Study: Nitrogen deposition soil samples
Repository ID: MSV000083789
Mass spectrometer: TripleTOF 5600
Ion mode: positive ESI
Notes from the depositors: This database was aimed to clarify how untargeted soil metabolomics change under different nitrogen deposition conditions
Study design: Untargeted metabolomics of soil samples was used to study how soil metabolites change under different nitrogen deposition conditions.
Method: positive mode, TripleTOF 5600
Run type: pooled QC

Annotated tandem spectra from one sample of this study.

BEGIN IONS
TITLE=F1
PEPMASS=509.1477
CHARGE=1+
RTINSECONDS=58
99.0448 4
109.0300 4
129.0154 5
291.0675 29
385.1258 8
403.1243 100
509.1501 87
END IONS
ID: Likely formula C18H30O15 ([M+Na]+, ion C18H30NaO15+). Estimated probability 0.91.
Peak formulas, by exact mass: 99.0448: C5H7O2+ | 109.0300: C6H5O2+ | 129.0154: C3H6NaO4+ | 291.0675: C9H16NaO9+ | 509.1501: precursor

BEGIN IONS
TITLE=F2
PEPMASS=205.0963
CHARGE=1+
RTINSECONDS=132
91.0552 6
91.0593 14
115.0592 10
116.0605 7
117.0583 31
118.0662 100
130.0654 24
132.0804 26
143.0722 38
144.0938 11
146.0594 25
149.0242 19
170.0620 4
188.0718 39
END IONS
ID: Likely formula C11H12N2O2 ([M+H]+, ion C11H13N2O2+). Estimated probability 0.93.
Possible structures for C11H12N2O2 [M+H]+ (probability): Tryptophan, NC(Cc1c[nH]c2ccccc12)C(=O)O: 30% | something else: 70%
Peak formulas, by exact mass: 91.0552: C7H7+ | 118.0662: C8H8N+ loss of C3H5NO2 | 130.0654: C9H8N+ loss of C2H5NO2 | 132.0804: C9H10N+ loss of C2H3NO2 | 146.0594: C9H8NO+ loss of C2H5NO | 170.0620: C11H8NO+ loss of H2O + NH3 | 188.0718: C11H10NO2+ loss of NH3

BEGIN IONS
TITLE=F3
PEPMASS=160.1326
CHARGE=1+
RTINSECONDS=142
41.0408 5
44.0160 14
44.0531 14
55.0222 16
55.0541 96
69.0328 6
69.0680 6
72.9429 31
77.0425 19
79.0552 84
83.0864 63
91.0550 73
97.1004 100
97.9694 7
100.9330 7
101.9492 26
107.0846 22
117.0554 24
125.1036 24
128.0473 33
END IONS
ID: Composition C8H18NO2+; not identified further. Estimated probability 0.96.
Peak formulas, by exact mass: 55.0541: C4H7+ | 69.0328: C4H5O+ loss of C4H13NO | 79.0552: C6H7+ loss of C2H11NO2 | 83.0864: C6H11+ loss of C2H7NO2 | 97.1004: C7H13+ loss of CH5NO2 | 107.0846: C8H11+ loss of 2 H2O + NH3

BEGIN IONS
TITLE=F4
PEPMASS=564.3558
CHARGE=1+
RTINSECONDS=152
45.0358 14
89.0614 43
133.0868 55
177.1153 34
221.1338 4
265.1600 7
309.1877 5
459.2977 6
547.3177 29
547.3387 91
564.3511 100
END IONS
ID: Precursor ion composition C24H54NO13+; no structure assigned.
Peak formulas, by exact mass: 89.0614: C4H9O2+ | 133.0868: C6H13O3+ | 221.1338: C17H17+ | 265.1600: C19H21O+ | 309.1877: C21H25O2+ | 547.3387: C24H51O13+ loss of NH3

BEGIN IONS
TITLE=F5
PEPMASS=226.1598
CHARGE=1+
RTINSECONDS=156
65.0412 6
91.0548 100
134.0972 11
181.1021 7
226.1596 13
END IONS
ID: Composition C16H20N+; not identified further. Estimated probability 1.00.
Peak formulas, by exact mass: 91.0548: C7H7+ | 134.0972: C9H12N+ loss of C7H8 | 181.1021: C14H13+ loss of C2H7N | 226.1596: precursor

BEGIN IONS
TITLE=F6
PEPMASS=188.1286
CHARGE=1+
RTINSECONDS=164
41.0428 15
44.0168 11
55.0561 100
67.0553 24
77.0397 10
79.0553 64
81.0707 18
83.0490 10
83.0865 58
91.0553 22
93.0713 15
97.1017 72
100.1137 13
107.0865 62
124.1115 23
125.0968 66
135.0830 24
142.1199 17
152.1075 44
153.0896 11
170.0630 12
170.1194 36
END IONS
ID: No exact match. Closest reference: Azelaic acid, O=C(O)CCCCCCCC(=O)O ([M+H]+ 189.1121), shifted by -0.9840 (+HN -O). Formula C9H17NO3, [M+H]+. Likely change: O replaced by NH (such as acid to amide). The formula is firmer than the structure.
Peak formulas, by exact mass: 55.0561: C4H7+ | 67.0553: C5H7+ | 79.0553: C6H7+ | 81.0707: C6H9+ | 83.0490: C5H7O+ | 83.0865: C6H11+ | 91.0553: C7H7+ loss of C2H11NO3 | 93.0713: C7H9+ loss of C2H9NO3 | 97.1017: C7H13+ loss of C2H5NO3 | 100.1137: C6H14N+ loss of C3H4O3 | 107.0865: C8H11+ loss of CH7NO3 | 124.1115: C8H14N+ loss of CH2O2 + H2O | 125.0968: C8H13O+ loss of CH5NO2 | 152.1075: C9H14NO+ loss of 2 H2O | 153.0896: C9H13O2+ loss of H2O + NH3 | 170.1194: C9H16NO2+ loss of H2O

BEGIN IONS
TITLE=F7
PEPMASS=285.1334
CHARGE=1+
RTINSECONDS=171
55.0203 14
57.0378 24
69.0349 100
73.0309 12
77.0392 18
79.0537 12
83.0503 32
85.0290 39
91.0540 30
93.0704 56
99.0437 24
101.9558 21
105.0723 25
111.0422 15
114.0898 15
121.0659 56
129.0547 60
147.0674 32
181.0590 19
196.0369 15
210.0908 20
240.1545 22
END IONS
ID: Likely formula C14H20O6 ([M+H]+, ion C14H21O6+). Estimated probability 0.93.
Peak formulas, by exact mass: 69.0349: C4H5O+ | 77.0392: C6H5+ | 79.0537: C6H7+ | 83.0503: C5H7O+ | 85.0290: C4H5O2+ | 91.0540: C7H7+ | 93.0704: C7H9+ | 99.0437: C5H7O2+ | 121.0659: C8H9O+ | 129.0547: C6H9O3+ | 147.0674: C6H11O4+

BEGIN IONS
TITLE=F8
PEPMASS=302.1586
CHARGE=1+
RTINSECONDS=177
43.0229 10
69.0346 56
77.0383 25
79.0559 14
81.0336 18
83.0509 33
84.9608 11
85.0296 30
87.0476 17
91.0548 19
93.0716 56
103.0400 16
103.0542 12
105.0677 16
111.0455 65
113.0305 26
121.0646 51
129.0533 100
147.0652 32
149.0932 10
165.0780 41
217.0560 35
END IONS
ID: Likely formula C14H20O6 ([M+NH4]+, ion C14H24NO6+). Estimated probability 0.94.
Possible structures for C14H20O6 [M+NH4]+ (probability): Cc1ccc(C2OC(CO)C(O)C(C(O)CO)O2)cc1: 16% | Cc1ccc(C2OCC(O)C(C(O)C(O)CO)O2)cc1: 12% | something else: 72%
Peak formulas, by exact mass: 69.0346: C4H5O+ | 77.0383: C6H5+ | 79.0559: C6H7+ | 81.0336: C5H5O+ | 83.0509: C5H7O+ | 85.0296: C4H5O2+ | 91.0548: C7H7+ | 93.0716: C7H9+ | 103.0400: C4H7O3+ | 103.0542: C8H7+ | 111.0455: C6H7O2+ | 121.0646: C8H9O+ | 129.0533: C6H9O3+ | 147.0652: C6H11O4+ | 165.0780: C6H13O5+

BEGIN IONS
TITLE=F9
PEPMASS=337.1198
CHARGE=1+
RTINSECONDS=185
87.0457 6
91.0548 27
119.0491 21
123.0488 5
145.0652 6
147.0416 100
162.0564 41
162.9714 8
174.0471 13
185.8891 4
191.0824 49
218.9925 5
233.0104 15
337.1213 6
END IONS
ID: Composition C19H17N2O4+; not identified further. Estimated probability 0.98.
Peak formulas, by exact mass: 87.0457: C4H7O2+ | 91.0548: C7H7+ | 119.0491: C8H7O+ | 145.0652: C10H9O+ | 147.0416: C4H7N2O4+ | 162.0564: C9H8NO2+ | 191.0824: C10H11N2O2+ | 337.1213: precursor

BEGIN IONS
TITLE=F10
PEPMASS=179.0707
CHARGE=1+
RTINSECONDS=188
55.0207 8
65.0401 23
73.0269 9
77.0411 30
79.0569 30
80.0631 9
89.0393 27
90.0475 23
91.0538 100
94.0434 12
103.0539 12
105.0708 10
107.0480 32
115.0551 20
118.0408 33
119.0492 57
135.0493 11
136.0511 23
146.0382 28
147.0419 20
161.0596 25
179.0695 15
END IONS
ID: Likely formula C10H10O3 ([M+H]+, ion C10H11O3+). Estimated probability 0.90.
Possible structures for C10H10O3 [M+H]+ (probability): Coniferyl aldehyde, COc1cc(C=CC=O)ccc1O: 14% | 3-(3-hydroxy-4-methoxyphenyl)prop-2-enal, COc1ccc(C=CC=O)cc1O: 14% | 3-(2-hydroxy-3-methoxyphenyl)prop-2-enal, COc1cccc(C=CC=O)c1O: 5% | 3-(3-hydroxy-2-methoxyphenyl)prop-2-enal, COc1c(O)cccc1C=CC=O: 4% | something else: 63%
Peak formulas, by exact mass: 65.0401: C5H5+ | 73.0269: C3H5O2+ | 89.0393: C7H5+ loss of C3H6O3 | 91.0538: C7H7+ loss of C3H4O3 | 103.0539: C8H7+ loss of C2H4O3 | 105.0708: C8H9+ loss of C2H2O3 | 107.0480: C7H7O+ loss of C3H4O2 | 115.0551: C9H7+ loss of CH2O2 + H2O | 119.0492: C8H7O+ loss of C2H4O2 | 161.0596: C10H9O2+ loss of H2O | 179.0695: precursor

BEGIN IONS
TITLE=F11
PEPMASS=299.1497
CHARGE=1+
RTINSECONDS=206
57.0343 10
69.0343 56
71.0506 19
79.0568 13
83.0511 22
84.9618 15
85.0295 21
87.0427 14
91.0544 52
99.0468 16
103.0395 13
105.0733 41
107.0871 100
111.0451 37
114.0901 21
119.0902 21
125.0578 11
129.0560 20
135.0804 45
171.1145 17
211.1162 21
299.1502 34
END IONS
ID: Likely formula C15H22O6 ([M+H]+, ion C15H23O6+). Estimated probability 0.90.
Possible structures for C15H22O6 [M+H]+ (probability): Cc1ccc(C2OC(CO)C(O)C(C(O)CO)O2)cc1C: 17% | Cc1ccc(C2OCC(O)C(C(O)C(O)CO)O2)cc1C: 4% | something else: 79%
Peak formulas, by exact mass: 57.0343: C3H5O+ | 69.0343: C4H5O+ | 71.0506: C4H7O+ | 83.0511: C5H7O+ | 85.0295: C4H5O2+ | 87.0427: C4H7O2+ | 91.0544: C7H7+ | 103.0395: C4H7O3+ | 107.0871: C8H11+ | 111.0451: C6H7O2+ | 129.0560: C6H9O3+ | 135.0804: C9H11O+ | 211.1162: C8H19O6+ loss of C7H4 | 299.1502: precursor

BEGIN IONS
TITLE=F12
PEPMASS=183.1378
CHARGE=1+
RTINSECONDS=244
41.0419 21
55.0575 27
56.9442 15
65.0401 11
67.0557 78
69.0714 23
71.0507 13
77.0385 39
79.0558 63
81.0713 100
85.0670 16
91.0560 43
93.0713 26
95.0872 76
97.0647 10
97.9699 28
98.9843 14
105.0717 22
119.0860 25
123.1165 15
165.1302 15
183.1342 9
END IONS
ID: Composition C11H19O2+; not identified further. Estimated probability 1.00.
Peak formulas, by exact mass: 65.0401: C5H5+ | 67.0557: C5H7+ | 69.0714: C5H9+ | 71.0507: C4H7O+ | 77.0385: C6H5+ | 79.0558: C6H7+ | 81.0713: C6H9+ | 91.0560: C7H7+ loss of C4H12O2 | 93.0713: C7H9+ loss of C4H10O2 | 95.0872: C7H11+ loss of C4H8O2 | 97.0647: C6H9O+ loss of C5H10O | 105.0717: C8H9+ loss of C3H10O2 | 119.0860: C9H11+ loss of C2H8O2 | 123.1165: C9H15+ loss of C2H4O2

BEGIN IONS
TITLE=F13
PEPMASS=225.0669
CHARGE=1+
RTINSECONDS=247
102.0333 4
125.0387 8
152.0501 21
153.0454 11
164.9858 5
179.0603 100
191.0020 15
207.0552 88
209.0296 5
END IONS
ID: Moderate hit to phenazine-1-carboxylic acid, O=C(O)c1cccc2nc3ccccc3nc12; C13H8N2O2 as [M+H]+. The formula is firmer than the structure.
Peak formulas, by exact mass: 102.0333: C7H4N+ | 152.0501: C11H6N+ loss of C2H3NO2 | 179.0603: C12H7N2+ loss of CH2O2 | 207.0552: C13H7N2O+ loss of H2O

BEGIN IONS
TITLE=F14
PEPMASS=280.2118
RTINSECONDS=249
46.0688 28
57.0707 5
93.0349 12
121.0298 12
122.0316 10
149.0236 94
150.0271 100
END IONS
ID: No annotation.

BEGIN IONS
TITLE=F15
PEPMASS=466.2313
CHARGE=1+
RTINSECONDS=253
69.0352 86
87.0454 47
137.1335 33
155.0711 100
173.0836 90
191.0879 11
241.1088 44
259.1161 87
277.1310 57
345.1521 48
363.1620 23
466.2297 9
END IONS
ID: Composition C20H36NO11+; not identified further. Class: Carboxylic acids and derivatives. Estimated probability 1.00.
Peak formulas, by exact mass: 69.0352: C4H5O+ | 87.0454: C4H7O2+ | 137.1335: C10H17+ | 155.0711: C8H11O3+ | 191.0879: C15H11+ | 241.1088: C12H17O5+ | 259.1161: C12H19O6+ | 277.1310: C12H21O7+ | 345.1521: C16H25O8+ | 363.1620: C16H27O9+ | 466.2297: precursor

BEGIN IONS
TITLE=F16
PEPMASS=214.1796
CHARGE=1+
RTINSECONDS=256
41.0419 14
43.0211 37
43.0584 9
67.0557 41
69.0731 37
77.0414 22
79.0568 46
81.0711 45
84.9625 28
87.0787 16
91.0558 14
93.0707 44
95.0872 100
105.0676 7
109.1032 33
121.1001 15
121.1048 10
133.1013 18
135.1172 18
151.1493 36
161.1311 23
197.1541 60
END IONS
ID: Composition C12H24NO2+; not identified further. Estimated probability 1.00.
Peak formulas, by exact mass: 67.0557: C5H7+ | 81.0711: C6H9+ | 91.0558: C7H7+ | 93.0707: C7H9+ | 95.0872: C7H11+ | 109.1032: C8H13+ | 121.1001: C9H13+ loss of C3H11NO2 | 133.1013: C10H13+ loss of C2H11NO2 | 135.1172: C10H15+ loss of C2H9NO2 | 151.1493: C11H19+ loss of CH5NO2 | 161.1311: C12H17+ loss of 2 H2O + NH3 | 197.1541: C12H21O2+ loss of NH3

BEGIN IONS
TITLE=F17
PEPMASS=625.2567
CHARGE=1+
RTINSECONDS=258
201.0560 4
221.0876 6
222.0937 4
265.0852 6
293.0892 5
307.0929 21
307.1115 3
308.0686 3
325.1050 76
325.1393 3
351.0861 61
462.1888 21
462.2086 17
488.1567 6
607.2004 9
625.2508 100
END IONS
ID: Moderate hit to Grossamide or its isomer, COc1cc(C2Oc3c(OC)cc(C=CC(=O)NCCc4ccc(O)cc4)cc3C2C(=O)NCCc2ccc(O)cc2)ccc1O; C36H36N2O8 as [M+H]+. The formula is firmer than the structure.
Peak formulas, by exact mass: 307.0929: C14H15N2O6+ | 625.2508: precursor

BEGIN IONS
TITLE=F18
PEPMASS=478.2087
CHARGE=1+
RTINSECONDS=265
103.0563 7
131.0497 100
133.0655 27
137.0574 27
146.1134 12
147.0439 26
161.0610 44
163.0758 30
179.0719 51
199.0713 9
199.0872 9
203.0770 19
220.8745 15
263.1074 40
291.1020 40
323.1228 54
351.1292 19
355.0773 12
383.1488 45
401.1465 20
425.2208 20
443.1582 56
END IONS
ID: Composition C24H32NO9+; not identified further. Estimated probability 0.99.
Peak formulas, by exact mass: 103.0563: C8H7+ | 131.0497: C9H7O+ | 133.0655: C9H9O+ | 147.0439: C9H7O2+ | 161.0610: C10H9O2+ | 163.0758: C10H11O2+ | 179.0719: C10H11O3+ | 383.1488: C22H23O6+ loss of C2H9NO3

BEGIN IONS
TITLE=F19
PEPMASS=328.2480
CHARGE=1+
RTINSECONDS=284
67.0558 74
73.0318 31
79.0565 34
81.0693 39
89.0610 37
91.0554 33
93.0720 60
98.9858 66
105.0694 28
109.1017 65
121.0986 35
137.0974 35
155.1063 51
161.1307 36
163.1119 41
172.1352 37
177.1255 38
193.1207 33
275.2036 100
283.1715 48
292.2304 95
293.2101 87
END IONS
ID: Composition C18H34NO4+; not identified further. Estimated probability 0.94.
Peak formulas, by exact mass: 67.0558: C5H7+ | 81.0693: C6H9+ | 91.0554: C7H7+ | 93.0720: C7H9+ | 105.0694: C8H9+ | 109.1017: C8H13+ | 137.0974: C9H13O+ | 155.1063: C9H15O2+ | 163.1119: C11H15O+ | 172.1352: C9H18NO2+ | 275.2036: C18H27O2+ loss of 2 H2O + NH3 | 292.2304: C18H30NO2+ loss of 2 H2O | 293.2101: C18H29O3+ loss of H2O + NH3

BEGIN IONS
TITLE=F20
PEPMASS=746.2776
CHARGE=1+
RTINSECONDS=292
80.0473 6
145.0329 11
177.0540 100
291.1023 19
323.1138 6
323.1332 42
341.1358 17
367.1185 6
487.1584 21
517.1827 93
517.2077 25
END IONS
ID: Likely formula C40H40O13 ([M+NH4]+, ion C40H44NO13+). Estimated probability 0.95.
Possible structures for C40H40O13 [M+NH4]+ (probability): COc1cc(C=CC(=O)OCCC(O)c2cc(OC)c3c(c2)C(COC(=O)C=Cc2ccc(O)c(OC)c2)C(c2ccc(O)c(OC)c2)O3)ccc1O (in silico): 10% | something else: 90%
Peak formulas, by exact mass: 177.0540: C10H9O3+ | 291.1023: C19H15O3+ | 323.1138: C16H19O7+ | 323.1332: C13H23O9+ | 367.1185: C21H19O6+ | 487.1584: C25H27O10+ | 517.1827: C30H29O8+

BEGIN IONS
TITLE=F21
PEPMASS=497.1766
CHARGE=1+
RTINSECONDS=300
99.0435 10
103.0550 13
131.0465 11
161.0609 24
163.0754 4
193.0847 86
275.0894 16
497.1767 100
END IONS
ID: Likely formula C25H30O9 ([M+Na]+, ion C25H30NaO9+). Estimated probability 0.97.
Possible structures for C25H30O9 [M+Na]+ (probability): COc1cc(C(OC)C(COC(C)=O)Oc2ccc(C=CCOC(C)=O)cc2OC)ccc1O (in silico): 6% | COCC=Cc1ccc(OC(COC(C)=O)C(OC(C)=O)c2ccc(O)c(OC)c2)c(OC)c1 (in silico): 3% | COc1ccc(C(OC(C)=O)C(COC(C)=O)Oc2ccc(C(C)OC(C)=O)cc2)cc1OC: 3% | something else: 88%
Peak formulas, by exact mass: 103.0550: C8H7+ | 131.0465: C7H8NaO+ | 161.0609: C10H9O2+ | 163.0754: C10H11O2+ | 497.1767: precursor

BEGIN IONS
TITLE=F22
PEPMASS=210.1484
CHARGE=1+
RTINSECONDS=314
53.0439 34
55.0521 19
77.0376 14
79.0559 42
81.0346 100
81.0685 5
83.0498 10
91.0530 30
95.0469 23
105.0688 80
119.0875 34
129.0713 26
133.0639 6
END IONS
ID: Composition C12H20NO2+; not identified further. Estimated probability 0.99.
Peak formulas, by exact mass: 77.0376: C6H5+ | 79.0559: C6H7+ | 81.0346: C5H5O+ | 81.0685: C6H9+ | 83.0498: C5H7O+ | 91.0530: C7H7+ | 105.0688: C8H9+ | 119.0875: C9H11+ loss of C3H9NO2 | 129.0713: C10H9+ loss of C2H11NO2 | 133.0639: C9H9O+ loss of C3H11NO

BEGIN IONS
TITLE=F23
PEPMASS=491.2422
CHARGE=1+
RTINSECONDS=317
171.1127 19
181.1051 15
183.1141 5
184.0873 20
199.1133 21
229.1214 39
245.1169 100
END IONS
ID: Composition C30H35O6+; not identified further. Estimated probability 0.98.
Peak formulas, by exact mass: 199.1133: C14H15O+ | 229.1214: C15H17O2+ | 245.1169: C15H17O3+

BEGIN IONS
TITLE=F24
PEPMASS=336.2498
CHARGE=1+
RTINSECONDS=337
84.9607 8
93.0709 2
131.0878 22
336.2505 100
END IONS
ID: Composition C18H35NNaO3+; not identified further. Another ion of the same compound would help confirm this. Estimated probability 0.98.
Peak formulas, by exact mass: 93.0709: C7H9+ | 131.0878: C10H11+ | 336.2505: precursor

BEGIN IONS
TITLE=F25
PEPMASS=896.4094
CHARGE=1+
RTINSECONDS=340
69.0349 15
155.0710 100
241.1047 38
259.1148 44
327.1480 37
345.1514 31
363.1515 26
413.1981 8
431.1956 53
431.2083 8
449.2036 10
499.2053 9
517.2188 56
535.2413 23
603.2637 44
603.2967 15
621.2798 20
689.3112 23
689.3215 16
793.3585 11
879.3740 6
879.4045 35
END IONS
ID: Composition C40H66NO21+; not identified further. Estimated probability 0.91.
Peak formulas, by exact mass: 69.0349: C4H5O+ | 155.0710: C8H11O3+ | 241.1047: C19H13+ | 259.1148: C19H15O+ | 363.1515: C12H27O12+ | 431.2083: C24H31O7+ | 449.2036: C20H33O11+ | 499.2053: C20H35O14+ | 517.2188: C20H37O15+ | 535.2413: C24H39O13+ | 603.2637: C28H43O14+ | 603.2967: C29H47O13+ | 621.2798: C28H45O15+ | 689.3215: C29H53O18+
